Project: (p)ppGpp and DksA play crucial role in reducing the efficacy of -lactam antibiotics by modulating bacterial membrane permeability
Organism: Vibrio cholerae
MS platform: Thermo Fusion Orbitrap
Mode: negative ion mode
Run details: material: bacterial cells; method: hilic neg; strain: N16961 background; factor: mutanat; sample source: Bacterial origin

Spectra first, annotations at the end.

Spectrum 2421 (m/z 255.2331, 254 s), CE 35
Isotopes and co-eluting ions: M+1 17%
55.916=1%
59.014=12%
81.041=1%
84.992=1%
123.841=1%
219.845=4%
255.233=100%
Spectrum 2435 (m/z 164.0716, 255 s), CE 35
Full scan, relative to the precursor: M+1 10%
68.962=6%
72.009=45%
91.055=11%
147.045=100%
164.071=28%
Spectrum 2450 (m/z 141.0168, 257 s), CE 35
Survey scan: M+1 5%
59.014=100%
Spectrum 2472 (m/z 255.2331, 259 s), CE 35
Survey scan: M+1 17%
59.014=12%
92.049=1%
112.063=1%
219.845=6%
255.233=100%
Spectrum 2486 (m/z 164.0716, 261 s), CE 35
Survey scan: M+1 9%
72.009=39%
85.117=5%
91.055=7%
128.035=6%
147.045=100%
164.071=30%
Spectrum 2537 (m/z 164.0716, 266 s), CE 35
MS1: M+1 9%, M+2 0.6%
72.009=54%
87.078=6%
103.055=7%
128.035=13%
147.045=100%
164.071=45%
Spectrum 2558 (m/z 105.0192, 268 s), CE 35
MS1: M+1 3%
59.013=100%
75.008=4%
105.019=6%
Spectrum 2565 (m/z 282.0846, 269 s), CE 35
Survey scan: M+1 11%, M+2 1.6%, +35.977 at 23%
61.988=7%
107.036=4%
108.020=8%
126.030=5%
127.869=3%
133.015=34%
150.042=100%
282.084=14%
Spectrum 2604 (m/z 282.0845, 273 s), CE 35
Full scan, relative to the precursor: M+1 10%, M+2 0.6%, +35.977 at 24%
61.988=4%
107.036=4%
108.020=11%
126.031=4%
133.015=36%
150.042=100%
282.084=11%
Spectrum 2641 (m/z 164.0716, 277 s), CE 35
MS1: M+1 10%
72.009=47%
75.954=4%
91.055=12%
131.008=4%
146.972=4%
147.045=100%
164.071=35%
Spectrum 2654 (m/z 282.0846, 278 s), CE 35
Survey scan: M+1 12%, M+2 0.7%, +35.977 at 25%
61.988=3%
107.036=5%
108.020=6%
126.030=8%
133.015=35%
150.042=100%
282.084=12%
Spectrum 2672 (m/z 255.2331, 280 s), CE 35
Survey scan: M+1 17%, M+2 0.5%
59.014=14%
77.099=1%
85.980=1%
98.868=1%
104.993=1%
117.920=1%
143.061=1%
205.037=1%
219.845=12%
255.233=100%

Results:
2421 (255.2331): Composition C16H31O2-; not identified further. Estimated probability 0.94.
Peaks:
  m/z 59.014 C2H3O2- (C14H28 lost)
  m/z 255.233 C16H31O2- (precursor)
Possible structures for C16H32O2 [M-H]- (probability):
  tetradecan-2-yl acetate, CCCCCCCCCCCCC(C)OC(C)=O, p=0.08
  Tetradecyl acetate, CCCCCCCCCCCCCCOC(C)=O, p=0.06
  tetradecan-6-yl acetate, CCCCCCCCC(CCCCC)OC(C)=O, p=0.05
  tetradecan-7-yl acetate, CCCCCCCC(CCCCCC)OC(C)=O, p=0.04
  none of these, p=0.77
2435 (164.0716): Best structure, with high confidence: Phenylalanine, NC(Cc1ccccc1)C(=O)O (C9H11NO2, [M-H]-).
Peaks:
  m/z 72.009 C2H2NO2- (C7H8 lost)
  m/z 91.055 C7H7- (piece *Cc1ccccc1)
  m/z 147.045 C9H7O2- (NH3 lost)
  m/z 164.071 C9H10NO2- (precursor)
Possible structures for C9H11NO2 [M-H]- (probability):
  Phenylalanine, NC(Cc1ccccc1)C(=O)O, p=0.97
  none of these, p=0.03
2450 (141.0168): C4H4F3O2- fits the precursor and fragments; [M-H]- of C4H5F3O2. Structure not assigned.
Peaks:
  m/z 59.014 C2H3O2- (C2HF3 lost)
2472 (255.2331): Composition C16H31O2-; not identified further. Estimated probability 0.98.
Peaks:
  m/z 59.014 C2H3O2- (C14H28 lost)
  m/z 255.233 C16H31O2- (precursor)
Possible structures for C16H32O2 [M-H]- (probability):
  tetradecan-2-yl acetate, CCCCCCCCCCCCC(C)OC(C)=O, p=0.05
  Tetradecyl acetate, CCCCCCCCCCCCCCOC(C)=O, p=0.04
  tetradecan-6-yl acetate, CCCCCCCCC(CCCCC)OC(C)=O, p=0.04
  tetradecan-7-yl acetate, CCCCCCCC(CCCCCC)OC(C)=O, p=0.03
  none of these, p=0.84
2486 (164.0716): Best structure, with high confidence: Phenylalanine, NC(Cc1ccccc1)C(=O)O (C9H11NO2, [M-H]-). Estimated probability 0.97.
Peaks:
  m/z 72.009 C2H2NO2- (C7H8 lost)
  m/z 91.055 C7H7- (piece *Cc1ccccc1)
  m/z 147.045 C9H7O2- (NH3 lost)
  m/z 164.071 C9H10NO2- (precursor)
Possible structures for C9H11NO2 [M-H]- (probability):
  Phenylalanine, NC(Cc1ccccc1)C(=O)O, p=0.97
  none of these, p=0.03
2537 (164.0716): Best structure, with high confidence: Phenylalanine, NC(Cc1ccccc1)C(=O)O (C9H11NO2, [M-H]-).
Peaks:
  m/z 72.009 C2H2NO2- (C7H8 lost)
  m/z 103.055 C8H7- (CH3NO2 lost)
  m/z 147.045 C9H7O2- (NH3 lost)
  m/z 164.071 C9H10NO2- (precursor)
Possible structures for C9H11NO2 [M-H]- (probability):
  Phenylalanine, NC(Cc1ccccc1)C(=O)O, p=0.96
  none of these, p=0.04
2558 (105.0192): Composition C3H5O4-; not identified further.
Peaks:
  m/z 59.013 C2H3O2- (CH2O2 lost)
  m/z 75.008 C2H3O3- (CH2O lost)
  m/z 105.019 C3H5O4- (precursor)
2565 (282.0846): Level 2: Guanosine | C10H13N5O5 | [M-H]- | Nc1nc(=O)c2ncn(C3OC(CO)C(O)C3O)c2[nH]1.
Peaks:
  m/z 107.036 C4H3N4- (C6H9NO5 lost)
  m/z 108.020 C4H2N3O- (C6H10N2O4 lost)
  m/z 126.030 C4H4N3O2- (C6H8N2O3 lost)
  m/z 150.042 C5H4N5O- (piece *n1cnc2c(=O)nc(N)[nH]c21)
  m/z 282.084 C10H12N5O5- (precursor)
2604 (282.0845): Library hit: Guanosine; C10H13N5O5; [M-H]-; Nc1nc(=O)c2ncn(C3OC(CO)C(O)C3O)c2[nH]1.
Peaks:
  m/z 107.036 C4H3N4- (C6H9NO5 lost)
  m/z 108.020 C4H2N3O- (C6H10N2O4 lost)
  m/z 126.031 C4H4N3O2- (C6H8N2O3 lost)
  m/z 150.042 C5H4N5O- (piece *n1cnc2c(=O)nc(N)[nH]c21)
  m/z 282.084 C10H12N5O5- (precursor)
2641 (164.0716): Best structure, with high confidence: Phenylalanine, NC(Cc1ccccc1)C(=O)O (C9H11NO2, [M-H]-). Estimated probability 0.97.
Peaks:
  m/z 72.009 C2H2NO2- (C7H8 lost)
  m/z 91.055 C7H7- (piece *Cc1ccccc1)
  m/z 147.045 C9H7O2- (NH3 lost)
  m/z 164.071 C9H10NO2- (precursor)
Possible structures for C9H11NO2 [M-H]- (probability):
  Phenylalanine, NC(Cc1ccccc1)C(=O)O, p=0.97
  none of these, p=0.03
2654 (282.0846): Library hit: Guanosine; C10H13N5O5; [M-H]-; [nH]1c(N)nc(=O)c2ncn(C3OC(CO)C(O)C3O)c12.
Peaks:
  m/z 107.036 C4H3N4- (C6H9NO5 lost)
  m/z 108.020 C4H2N3O- (C6H10N2O4 lost)
  m/z 126.030 C4H4N3O2- (C6H8N2O3 lost)
  m/z 150.042 C5H4N5O- (piece *n1cnc2c(=O)nc(N)[nH]c21)
  m/z 282.084 C10H12N5O5- (precursor)
2672 (255.2331): Composition C16H31O2-; not identified further.
Peaks:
  m/z 59.014 C2H3O2- (C14H28 lost)
  m/z 255.233 C16H31O2- (precursor)
Possible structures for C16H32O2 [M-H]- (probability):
  tetradecan-2-yl acetate, CCCCCCCCCCCCC(C)OC(C)=O, p=0.08
  Tetradecyl acetate, CCCCCCCCCCCCCCOC(C)=O, p=0.06
  tetradecan-6-yl acetate, CCCCCCCCC(CCCCC)OC(C)=O, p=0.04
  tetradecan-7-yl acetate, CCCCCCCC(CCCCCC)OC(C)=O, p=0.04
  none of these, p=0.78
